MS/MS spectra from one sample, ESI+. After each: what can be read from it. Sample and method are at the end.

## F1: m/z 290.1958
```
[67.0546,89] = C5H7+
[88.0756,110]
[109.1011,111] = C8H13+
[111.0439,229] = C6H7O2+
[116.0707,242]
[122.0809,72]
[135.1168,88] = C10H15+
[145.1009,85] = C11H13+
[153.1277,169] = C10H17O+
[163.1116,290] = C11H15O+
[173.0959,77] = C12H13O+
[181.1222,363] = C11H17O2+
[191.1067,580] = C12H15O2+
[209.1172,296] = C12H17O3+
[227.1279,1000] = C12H19O4+
[241.1435,367] = C13H21O4+
[242.2476,344]
[267.0589,150]
```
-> Composition C14H28NO5+; not identified further. Retention 309 s.

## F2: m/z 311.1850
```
[57.0704,129] = C4H9+
[67.0546,83] = C5H7+
[81.0701,93] = C6H9+
[93.0700,64] = C7H9+
[95.0856,100] = C7H11+
[99.0802,35]
[107.0853,68] = C8H11+
[109.1011,82] = C8H13+
[121.1013,38]
[139.1119,35]
[153.0549,72] = C8H9O3+
[209.1171,1000] = C12H17O3+
[237.1122,768] = C13H17O4+
[255.1221,138] = C13H19O5+
[275.1998,98]
[293.1751,67] = C17H25O4+
[293.2106,110]
[311.1829,101] = C17H27O5+ (precursor)
```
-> Composition C17H27O5+; not identified further. Retention 313 s.

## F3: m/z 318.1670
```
[81.9589,37]
[213.0779,42]
[230.8818,70]
[258.1460,419] = C14H21NNaO2+
[277.1753,96]
[318.1675,1000] = C16H25NNaO4+ (precursor)
```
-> Composition C16H25NNaO4+; not identified further. Retention 282 s.

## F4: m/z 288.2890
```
[57.0703,76] = C4H9+
[65.9544,15]
[69.0705,17] = C5H9+
[70.0653,37]
[71.0857,35] = C5H11+
[73.0286,64] = C3H5O2+
[81.0655,17]
[81.0698,28] = C6H9+
[85.1010,22] = C6H13+
[88.0757,120]
[102.0548,18]
[106.0862,265]
[109.1010,22] = C8H13+
[116.0706,122]
[119.0847,18]
[147.8128,20]
[194.1761,21]
[288.2889,1000] = C17H38NO2+ (precursor)
```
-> Composition C17H38NO2+; not identified further. Likely class: Fatty Acyls. Retention 315 s.

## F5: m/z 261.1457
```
[67.0545,46] = C5H7+
[81.0700,122] = C6H9+
[91.0545,43] = C7H7+
[93.0701,49] = C7H9+
[95.0856,59] = C7H11+
[107.0853,42] = C8H11+
[131.0854,41] = C10H11+
[145.1006,49] = C11H13+
[147.1168,48] = C11H15+
[154.9311,52]
[159.1167,49] = C12H15+
[161.0958,172] = C11H13O+
[172.9414,39]
[175.0271,39]
[203.1425,58] = C14H19O+
[213.9698,48]
[243.2102,163]
[261.1469,1000] = C14H22NaO3+ (precursor)
```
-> Composition C14H22NaO3+; not identified further. Another ion of the same compound would help confirm this. Retention 287 s.

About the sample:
Organism or sample type: Mus musculus
MS platform: Q Exactive
Preparation in this study: Serum extracted with methanol-water (4:1), with sulfonamide internal standards; reverse-phase C18 LC, Q Exactive, positive electrospray.
Method: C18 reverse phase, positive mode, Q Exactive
Treatment: control (no sleep deprivation)
Strain: C57BL/6N
Material: serum
Health: healthy
Extract: methanol-water (4:1)
Dataset: ONR Primary - plasma
